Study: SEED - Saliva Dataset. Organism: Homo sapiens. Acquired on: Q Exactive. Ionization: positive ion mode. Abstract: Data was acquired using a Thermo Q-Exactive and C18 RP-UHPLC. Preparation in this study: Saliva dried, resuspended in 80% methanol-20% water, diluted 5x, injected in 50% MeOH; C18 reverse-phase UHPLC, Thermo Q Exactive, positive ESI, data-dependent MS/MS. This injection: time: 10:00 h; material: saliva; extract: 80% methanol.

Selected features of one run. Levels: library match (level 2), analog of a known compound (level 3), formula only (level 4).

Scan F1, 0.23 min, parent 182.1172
72.0811	54	C4H10N+ loss of C6H6O2
84.0810	15	C5H10N+ loss of C5H6O2
86.0966	83	C5H12N+ loss of C5H4O2
95.0600	11
110.0584	11
110.0713	16
111.0547	10
114.8927	12
165.1022	26
182.1167	100	C10H16NO2+ precursor
ID: The ion is C10H16NO2+. May be an in-source fragment. Estimated probability 0.96.

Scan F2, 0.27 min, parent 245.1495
70.0655	100	C4H8N+ loss of C7H13NO4
72.0811	27	C4H10N+ loss of C7H11NO4
84.0810	100	C5H10N+ loss of C6H11NO4
86.0966	17	C5H12N+ loss of C6H9NO4
112.8958	55
129.1024	15	C6H13N2O+ loss of C5H8O3
147.0765	21	C5H11N2O3+ loss of C6H10O
227.1392	15	C11H19N2O3+ loss of H2O
228.1232	18	C11H18NO4+ loss of NH3
245.1500	65	C11H21N2O4+ precursor
ID: Ion C11H21N2O4+, likely [M+H]+ of C11H20N2O4; structure open. Estimated probability 0.95.

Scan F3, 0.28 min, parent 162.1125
60.0812	21	C3H10N+ loss of C4H6O3
72.0811	3	C4H10N+ loss of C3H6O3
84.0810	2	C5H10N+ loss of C2H6O3
85.0286	7	C4H5O2+ loss of C3H11NO
98.0602	1
102.0551	1
102.0914	7	C5H12NO+ loss of C2H4O2
103.0390	29	C4H7O3+ loss of C3H9N
144.1019	1	C7H14NO2+ loss of H2O
162.1126	100	C7H16NO3+ precursor
ID: The ion is C7H16NO3+. Estimated probability 1.00.

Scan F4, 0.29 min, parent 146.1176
60.0812	48	C3H10N+ loss of C4H6O2
72.0447	6	C3H6NO+ loss of C4H10O
84.0809	25	C5H10N+ loss of C2H6O2
86.0965	33	C5H12N+ loss of C2H4O2
87.0442	93	C4H7O2+ loss of C3H9N
87.0998	4
128.1070	21	C7H14NO+ loss of H2O
129.1105	4
130.0863	8	C6H12NO2+ loss of CH4
146.1176	100	C7H16NO2+ precursor
ID: The ion is C7H16NO2+. Estimated probability 1.00.

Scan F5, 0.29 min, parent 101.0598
55.0547	100	C4H7+ loss of CH2O2
56.0499	55
57.0339	3
57.0533	4
59.0495	32	C3H7O+ loss of C2H2O
72.0810	8
83.0492	18	C5H7O+ loss of H2O
101.0597	37	C5H9O2+ precursor
ID: Ion C5H9O2+, likely [M+H]+ of C5H8O2; structure open. Estimated probability 0.98.
Possible structures for C5H8O2 [M+H]+ (probability): 5-valerolactone, O=C1CCCCO1: 0.49; 4-pentenoic acid, C=CCCC(=O)O: 0.05; Gamma-Valerolactone, CC1CCC(=O)O1: 0.05; Glutaraldehyde, O=CCCCC=O: 0.03; other: 0.38

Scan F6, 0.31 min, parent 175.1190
60.0561	63
70.0655	100	C4H8N+ loss of C2H7N3O2
72.0811	10	C4H10N+ loss of C2H5N3O2
84.0809	16
112.0757	15
116.0707	62	C5H10NO2+ loss of CH5N3
130.0864	11
130.0975	23	C5H12N3O+ loss of CH3NO
158.0926	19	C6H12N3O2+ loss of NH3
175.1192	72	C6H15N4O2+ precursor
ID: [M+H]+ of C6H14N4O2. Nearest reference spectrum Arginine, N=C(N)NCCCC(N)C(=O)O; the fit is partial, so an isomer is as likely.

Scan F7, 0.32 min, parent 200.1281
70.0655	72	C4H8N+ loss of C6H10O3
72.0811	31	C4H10N+ loss of C6H8O3
84.0810	47	C5H10N+ loss of C5H8O3
86.0966	31	C5H12N+ loss of C5H6O3
100.0757	27	C5H10NO+ loss of C5H8O2
101.0598	18	C5H9O2+ loss of C5H9NO
129.1023	27
182.1174	35	C10H16NO2+ loss of H2O
183.1121	18
200.1276	100	C10H18NO3+ precursor
ID: The ion is C10H18NO3+. Estimated probability 1.00.

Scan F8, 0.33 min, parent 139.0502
93.0448	12	C5H5N2+ loss of CH2O2
95.0604	18	C5H7N2+ loss of CO2
96.0444	3
112.0394	3
121.0397	93	C6H5N2O+ loss of H2O
122.0432	4
139.0502	100	C6H7N2O2+ precursor
ID: Putatively Urocanic acid (C6H6N2O2, [M+H]+): O=C(O)C=Cc1c[nH]cn1 Isomers are not excluded.

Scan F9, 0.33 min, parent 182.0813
91.0543	8	C7H7+ loss of C2H5NO3
95.0491	3	C6H7O+ loss of C3H5NO2
119.0492	24	C8H7O+ loss of CH5NO2
123.0440	38	C7H7O2+ loss of C2H5NO
136.0757	100	C8H10NO+ loss of CH2O2
137.0792	5
147.0441	19	C9H7O2+ loss of H2O + NH3
165.0547	36	C9H9O3+ loss of NH3
182.0809	7	C9H12NO3+ precursor
ID: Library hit: Tyrosine; C9H11NO3; [M+H]+; NC(Cc1ccc(O)cc1)C(=O)O. No standard was run, so an isomer is possible.

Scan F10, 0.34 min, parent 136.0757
91.0543	100	C7H7+ loss of CH3NO
92.0576	4
118.0651	4
119.0492	57	C8H7O+ loss of NH3
136.0758	62	C8H10NO+ precursor
ID: The ion is C8H10NO+. May be an in-source fragment. Estimated probability 1.00.

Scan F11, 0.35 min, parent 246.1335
70.0655	10	C4H8N+ loss of C7H12O5
72.0811	12	C4H10N+ loss of C7H10O5
84.0809	26	C5H10N+ loss of C6H10O5
86.0965	100	C5H12N+ loss of C6H8O5
101.0598	15	C5H9O2+ loss of C6H11NO3
112.0757	12	C6H10NO+ loss of C5H10O4
130.0863	21	C6H12NO2+ loss of C5H8O3
210.1125	15	C11H16NO3+ loss of 2 H2O
228.1225	16	C11H18NO4+ loss of H2O
246.1335	57	C11H20NO5+ precursor
ID: Ion C11H20NO5+, likely [M+H]+ of C11H19NO5; structure open. Class: Carboxylic acids and derivatives. Estimated probability 0.92.

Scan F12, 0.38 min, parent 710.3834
70.0655	100	C4H8N+
129.1023	50	C6H13N2O+
147.0765	14	C5H11N2O3+
157.0974	95	C7H13N2O2+
185.0922	42	C8H13N2O3+
186.1239	22	C8H16N3O2+
244.1293	26	C10H18N3O4+
283.1763	34
380.2296	20
467.2616	12
ID: Ion C31H52N9O10+, likely [M+H]+ of C31H51N9O10; structure open. Estimated probability 0.98.
Possible structures for C31H51N9O10 [M+H]+ (probability): NCCCCC(NC(=O)CNC(=O)C1CCCN1C(=O)C1CCCN1C(=O)C(N)CO)C(=O)N1CCCC1C(=O)NC(CCC(N)=O)C(=O)O (in silico): 0.13; other: 0.87

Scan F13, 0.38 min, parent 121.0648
91.0543	27	C7H7+ loss of CH2O
92.0576	2
93.0448	5
93.0699	42	C7H9+ loss of CO
94.0733	2
95.0492	5	C6H7O+ loss of C2H2
103.0543	35	C8H7+ loss of H2O
104.0575	2
112.0393	3
121.0648	100	C8H9O+ precursor
ID: The ion is C8H9O+. Class: Benzene and substituted derivatives. Estimated probability 1.00.

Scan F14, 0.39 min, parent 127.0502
56.0500	2	C3H6N+ loss of C2HNO2
70.0654	2
71.0494	2
81.0337	13
82.0289	2	C4H4NO+ loss of CH3NO
83.0129	3
84.0445	9	C4H6NO+ loss of HNCO
109.0397	8	C5H5N2O+ loss of H2O
110.0237	31	C5H4NO2+ loss of NH3
127.0502	100	C5H7N2O2+ precursor
ID: [M+H]+ of C5H6N2O2. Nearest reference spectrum Thymine, c1nc(O)nc(O)c1C; the fit is partial, so an isomer is as likely.

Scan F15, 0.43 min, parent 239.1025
70.0654	17	C4H8N+ loss of C7H7NO4
72.0811	10	C4H10N+ loss of C7H5NO4
84.0445	11
84.0809	12	C5H10N+ loss of C6H5NO4
110.0713	9
136.0758	100	C8H10NO+ loss of C3H5NO3
165.0547	45	C9H9O3+ loss of C2H6N2O
182.0812	47	C9H12NO3+ loss of C2H3NO
193.0972	31	C10H13N2O2+ loss of CH2O2
239.1028	16	C11H15N2O4+ precursor
ID: Tentative: Gly-Tyr (C11H14N2O4, [M+H]+), NCC(=O)NC(Cc1ccc(O)cc1)C(=O)O, or a close isomer. (Carboxylic acids and derivatives)

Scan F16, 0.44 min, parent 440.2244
70.0654	73	C4H8N+
112.0869	18	C5H10N3+
115.0866	9	C5H11N2O+
116.0706	45	C5H10NO2+
127.0866	17	C6H11N2O+
173.0921	52	C7H13N2O3+
209.0922	10	C10H13N2O3+
240.1457	11	C10H18N5O2+
268.1402	25	C11H18N5O3+ loss of C7H12N2O3
440.2247	100	C18H30N7O6+ precursor
ID: Ion C18H30N7O6+, likely [M+H]+ of C18H29N7O6; structure open. Class: Polypeptides. Estimated probability 0.99.
Possible structures for C18H29N7O6 [M+H]+ (probability): N=C(N)NCCCC(NC(=O)C1CCC(=O)N1)C(=O)NCC(=O)N1CCCC1C(=O)O (in silico): 0.21; other: 0.79

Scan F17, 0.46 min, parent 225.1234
70.0655	69	C4H8N+ loss of C7H9NO3
72.0811	19	C4H10N+ loss of C7H7NO3
84.0809	26	C5H10N+ loss of C6H7NO3
100.0757	36	C5H10NO+ loss of C6H7NO2
101.0598	15	C5H9O2+ loss of C6H8N2O
108.0444	46	C6H6NO+ loss of C5H11NO2
118.0863	21	C5H12NO2+ loss of C6H5NO
153.1386	20	C9H17N2+ loss of C2O3
207.1129	100	C11H15N2O2+ loss of H2O
225.1236	60	C11H17N2O3+ precursor
ID: Ion C11H17N2O3+, likely [M+H]+ of C11H16N2O3; structure open. Estimated probability 0.83.

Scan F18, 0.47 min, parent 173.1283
70.0655	7	C4H8N+ loss of C4H9NO2
72.0447	6	C3H6NO+ loss of C5H11NO
72.0811	20	C4H10N+ loss of C4H7NO2
86.0966	18	C5H12N+ loss of C3H5NO2
110.0714	6
113.1076	5	C6H13N2+ loss of C2H4O2
114.0915	100	C6H12NO+ (piece *CCCCNC(C)=O)
131.1180	50	C6H15N2O+ loss of C2H2O
156.1384	7
173.1284	10	C8H17N2O2+ precursor
ID: N-(4-acetamidobutyl)acetamide, C8H16N2O2, [M+H]+, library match (level 2). SMILES CC(=O)NCCCCNC(C)=O

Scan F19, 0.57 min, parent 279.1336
70.0655	24	C4H8N+ pyrrolinium (proline/pyrrolidine immonium)
86.0965	6	C5H12N+ loss of C9H7NO4
91.0543	5	C7H7+ benzyl/tropylium
110.0713	8
114.0550	5	C5H8NO2+ (piece *N1CCCC1C(=O)O)
116.0707	100	C5H10NO2+ (piece *N1CCCC1C(=O)O)
119.0492	6	C8H7O+ loss of C6H12N2O3
120.0808	5	C8H10N+ phenylalanine immonium
136.0758	97	C8H10NO+ tyrosine immonium
279.1339	15	C14H19N2O4+ precursor
ID: [M+H]+, C14H18N2O4, NC(Cc1ccc(O)cc1)C(=O)N1CCCC1C(=O)O, tyrosyl-proline [level 2]

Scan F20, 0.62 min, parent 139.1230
72.0811	46	C4H10N+ loss of C4H5N
80.0497	5	C5H6N+ loss of C3H9N
83.0605	5	C4H7N2+ loss of C4H8
97.0285	8
109.0760	5	C6H9N2+ loss of C2H6
110.0841	6
116.9658	12
121.0761	8
122.0964	28	C8H12N+ loss of NH3
139.1230	100	C8H15N2+ precursor
ID: The ion is C8H15N2+. Estimated probability 0.99.

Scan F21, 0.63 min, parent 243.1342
70.0654	31	C4H8N+ loss of C7H11NO4
84.0445	73	C4H6NO+ loss of C7H13NO3
84.0809	8	C5H10N+ loss of C6H9NO4
86.0965	100	C5H12N+ loss of C6H7NO4
129.0658	8	C5H9N2O2+ loss of C6H10O2
132.1019	65	C6H14NO2+ loss of C5H5NO2
141.0659	7
147.0760	7
197.1285	53	C10H17N2O2+ loss of CH2O2
243.1346	12	C11H19N2O4+ precursor
ID: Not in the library, but it fragments like Pyroglutamylvaline (CC(C)C(NC(=O)C1CCC(=O)N1)C(=O)O) offset by +14.0157 = +CH2. Ion C11H19N2O4+, neutral C11H18N2O4. The scaffold is a hypothesis.

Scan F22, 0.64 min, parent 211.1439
70.0655	7	C4H8N+ loss of C7H11NO2
72.0810	4	C4H10N+ loss of C7H9NO2
84.0809	4	C5H10N+ loss of C6H9NO2
86.0965	5	C5H12N+ loss of C6H7NO2
147.0914	4	C9H11N2+ loss of C2H8O2
151.1231	34	C9H15N2+ loss of C2H4O2
166.0864	3	C9H12NO2+ loss of C2H7N
193.0980	8
193.1340	8	C11H17N2O+ loss of H2O
211.1443	100	C11H19N2O2+ precursor
ID: Ion C11H19N2O2+, likely [M+H]+ of C11H18N2O2; structure open. Estimated probability 0.81.

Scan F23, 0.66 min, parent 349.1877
70.0655	100	C4H8N+
84.0811	12	C5H10N+
98.0600	18	C5H8NO+
110.0711	13	C5H8N3+
126.0551	20	C6H8NO2+
127.0861	14	C6H11N2O+
155.0816	28	C7H11N2O2+ loss of C10H14N2O2
195.1129	22	C10H15N2O2+ loss of C7H10N2O2
252.1340	39	C12H18N3O3+ loss of C5H7NO
349.1871	49	C17H25N4O4+ precursor
ID: Ion C17H25N4O4+, likely [M+H]+ of C17H24N4O4; structure open. Estimated probability 0.94.
Possible structures (probability): O=C1NCC(=O)N2CCCC2C(=O)N2CCCC2C(=O)N2CCCC12 as [M+H]+ (in silico): 0.14; O=C(O)C1CCCN1C(=O)CNC(=O)C1CCCN1C(=O)C1CCCN1 as [M+H-H2O]+ (in silico): 0.04; other: 0.82

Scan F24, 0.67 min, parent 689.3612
70.0655	94	C4H8N+
98.0603	29	C5H8NO+
126.0549	40	C6H8NO2+
127.0865	60	C6H11N2O+
147.0766	21	C5H11N2O3+
155.0816	100	C7H11N2O2+
195.1131	27	C10H15N2O2+
244.1290	52	C10H18N3O4+
252.1347	38	C12H18N3O3+
341.1823	59
ID: Ion C32H49N8O9+, likely [M+H]+ of C32H48N8O9; structure open. Class: Polypeptides. Estimated probability 0.99.
Possible structures for C32H48N8O9 [M+H]+ (probability): NCC(=O)N1CCCC1C(=O)N1CCCC1C(=O)N1CCCC1C(=O)N1CCCC1C(=O)N1CCCC1C(=O)NC(CCC(N)=O)C(=O)O (in silico): 0.22; other: 0.78

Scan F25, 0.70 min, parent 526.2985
70.0654	100	C4H8N+
84.0810	14	C5H10N+
129.1022	73	C6H13N2O+
130.0503	8	C5H8NO3+
147.0763	31	C5H11N2O3+
155.0816	10	C7H11N2O2+
186.1237	24	C8H16N3O2+
244.1293	75	C10H18N3O4+
283.1768	18	C13H23N4O3+
526.3015	19	C23H40N7O7+ precursor
ID: The ion is C23H40N7O7+. Class: Polypeptides. Estimated probability 1.00.

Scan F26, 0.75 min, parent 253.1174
60.0449	60	C2H6NO+ loss of C10H11NO3
70.0654	24	C4H8N+ loss of C8H9NO4
72.0811	10	C4H10N+ loss of C8H7NO4
84.0810	18	C5H10N+ loss of C7H7NO4
110.0713	25
120.0808	99	C8H10N+ loss of C4H7NO4
127.0866	16
166.0863	100	C9H12NO2+ loss of C3H5NO2
207.1126	25	C11H15N2O2+ loss of CH2O2
253.1200	26	C12H17N2O4+ precursor
ID: Formula C12H16N2O4, ion [M+H]+. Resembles Ser-phe (NC(CO)C(=O)NC(Cc1ccccc1)C(=O)O) but not peak for peak; possibly an isomer. Compound class: Organic acids and derivatives > Carboxylic acids and derivatives.

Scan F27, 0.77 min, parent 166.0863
84.9600	7
120.0809	100	C8H10N+ loss of CH2O2
121.0649	8	C8H9O+ loss of CH3NO
123.0438	9	C7H7O2+ loss of C2H5N
138.0917	9	C8H12NO+ loss of CO
142.9671	25
148.0758	23	C9H10NO+ loss of H2O
148.1121	7
149.0599	94	C9H9O2+ loss of NH3
166.0861	45	C9H12NO2+ precursor
ID: The ion is C9H12NO2+. May be an in-source fragment. Estimated probability 1.00.

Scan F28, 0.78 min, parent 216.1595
55.0549	13	C4H7+ loss of C7H15NO3
70.0656	9	C4H8N+ loss of C7H14O3
83.0493	8	C5H7O+ loss of C6H15NO2
84.0809	8	C5H10N+ loss of C6H12O3
98.0965	11	C6H12N+ loss of C5H10O3
100.0758	44	C5H10NO+ loss of C6H12O2
101.0598	35	C5H9O2+ loss of C6H13NO
116.1071	26	C6H14NO+ loss of C5H8O2
198.1490	32	C11H20NO2+ loss of H2O
216.1597	100	C11H22NO3+ precursor
ID: Ion C11H22NO3+, likely [M+H]+ of C11H21NO3; structure open. Estimated probability 0.96.

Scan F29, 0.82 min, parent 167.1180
70.0656	9	C4H8N+ loss of C5H7NO
72.0811	72	C4H10N+ loss of C5H5NO
108.0445	14	C6H6NO+ loss of C3H9N
120.0809	40	C8H10N+ loss of CH5NO
121.0649	10	C8H9O+ loss of CH6N2
122.0965	100	C8H12N+ loss of CH3NO
139.1230	11	C8H15N2+ loss of CO
149.0600	18
150.0915	55	C9H12NO+ loss of NH3
167.1181	52	C9H15N2O+ precursor
ID: The ion is C9H15N2O+. Estimated probability 0.98.
Possible structures for C9H14N2O [M+H]+ (probability): NCCCCn1cccc1C=O (in silico): 0.12; NCCCCc1ccc(C=O)[nH]1 (in silico): 0.04; other: 0.84

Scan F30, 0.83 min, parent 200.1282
74.0967	6	C4H12N+ loss of C6H6O3
85.0287	12	C4H5O2+ loss of C6H13NO
98.0966	28	C6H12N+ loss of C4H6O3
100.0758	3	C5H10NO+ loss of C5H8O2
124.0758	69	C7H10NO+ loss of C3H8O2
140.1073	3	C8H14NO+ loss of C2H4O2
164.1066	5	C10H14NO+ loss of 2 H2O
176.9810	3
182.1177	46	C10H16NO2+ loss of H2O
200.1284	100	C10H18NO3+ precursor
ID: The ion is C10H18NO3+. Estimated probability 1.00.

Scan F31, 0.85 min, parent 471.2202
84.0446	12	C4H6NO+
86.0966	100	C5H12N+
87.0554	8	C3H7N2O+
133.0608	40	C4H9N2O3+
226.0827	8	C9H12N3O4+
246.1448	8	C10H20N3O4+
294.1446	8	C14H20N3O4+ loss of C5H11N3O4
311.1708	7
339.1667	4	C15H23N4O5+ loss of C4H8N2O3
391.1621	4	C18H23N4O6+ loss of CH8N2O2
ID: Ion C19H31N6O8+, likely [M+H]+ of C19H30N6O8; structure open. Class: Polypeptides. Estimated probability 0.99.
Possible structures for C19H30N6O8 [M+H]+ (probability): CC(C)CC(NC(=O)C(CC(N)=O)NC(=O)C1CCC(=O)N1)C(=O)NC(CC(N)=O)C(=O)O (in silico): 0.20; other: 0.80

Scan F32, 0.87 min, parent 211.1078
70.0654	18	C4H8N+ loss of C6H7NO3
84.0807	8	C5H10N+ loss of C5H5NO3
86.0964	9	C5H12N+ loss of C5H3NO3
111.0552	9	C5H7N2O+ loss of C5H8O2
111.0916	18	C6H11N2+ loss of C4H4O3
148.1120	8
149.0711	12	C8H9N2O+ loss of C2H6O2
175.0873	10	C10H11N2O+ loss of 2 H2O
193.0978	43	C10H13N2O2+ loss of H2O
211.1086	100	C10H15N2O3+ precursor
ID: Ion C10H15N2O3+, likely [M+H]+ of C10H14N2O3; structure open. Estimated probability 0.87.

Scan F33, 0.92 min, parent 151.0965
89.0598	100	C4H9O2+ loss of C2H6O2
95.0494	13
105.0698	14
109.0647	10
110.0601	6
123.0442	14
124.0759	11
134.0599	15
134.0963	10
151.0969	9	C6H15O4+ precursor
ID: The ion is C6H15O4+. May be an in-source fragment. Estimated probability 0.98.

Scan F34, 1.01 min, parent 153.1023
55.0183	6	C3H3O+ loss of C5H10N2
79.0545	4	C6H7+ loss of C2H6N2O
93.0698	4	C7H9+ loss of CH4N2O
94.0650	6	C6H8N+ loss of C2H5NO
107.0489	5	C7H7O+ loss of CH6N2
111.0443	12
123.0918	13	C7H11N2+ loss of CH2O
125.0597	17
135.0916	40	C8H11N2+ loss of H2O
153.1022	100	C8H13N2O+ precursor
ID: The ion is C8H13N2O+. Estimated probability 0.98.
Possible structures for C8H12N2O [M+H]+ (probability): 2-(3,6-dimethylpyrazin-2-yl)ethanol, Cc1cnc(C)c(CCO)n1: 0.12; Cc1cnc(CCO)c(C)n1 (in silico): 0.04; other: 0.84

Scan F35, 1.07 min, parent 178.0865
88.0216	3
91.0541	11	C7H7+ loss of C3H5NO2
119.0493	31	C8H7O+ loss of C2H5NO
136.0758	100	C8H10NO+ loss of C2H2O
178.0857	24	C10H12NO2+ precursor
ID: Ion C10H12NO2+, likely [M+H]+ of C10H11NO2; structure open. Estimated probability 0.71.

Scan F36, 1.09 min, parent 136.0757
79.0544	7	C6H7+ loss of C2H3NO
81.0701	8	C6H9+ loss of C2HNO
91.0543	100	C7H7+ loss of CH3NO
92.0577	7
95.0128	8
107.0855	7
109.0648	8	C7H9O+ loss of HCN
119.0493	55	C8H7O+ loss of NH3
122.0362	7
136.0759	77	C8H10NO+ precursor
ID: The ion is C8H10NO+. Estimated probability 1.00.

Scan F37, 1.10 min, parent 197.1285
125.0235	14
137.1075	10	C8H13N2+ loss of C2H4O2
149.1076	5	C9H13N2+ loss of CH4O2
161.1077	6	C10H13N2+ loss of 2 H2O
167.1181	46	C9H15N2O+ loss of CH2O
168.1017	5	C9H14NO2+ loss of CH3N
178.1420	5
179.1181	16	C10H15N2O+ loss of H2O
179.1541	12
197.1286	100	C10H17N2O2+ precursor
ID: The ion is C10H17N2O2+. Estimated probability 0.95.

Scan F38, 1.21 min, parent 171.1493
70.0655	14	C4H8N+ loss of C5H11NO
72.0447	60	C3H6NO+ loss of C6H13N
83.0856	14	C6H11+ loss of C3H8N2O
89.0710	87	C3H9N2O+ loss of C6H10
111.0441	20
123.0916	13	C7H11N2+ loss of C2H8O
125.0595	12
148.9775	29
154.0864	19
171.1492	100	C9H19N2O+ precursor
ID: Ion C9H19N2O+, likely [M+H]+ of C9H18N2O; structure open. Estimated probability 0.91.
Possible structures for C9H18N2O [M+H]+ (probability): 3-Cyclohexyl-1,1-dimethylurea, CN(C)C(=O)NC1CCCCC1: 0.30; other: 0.70
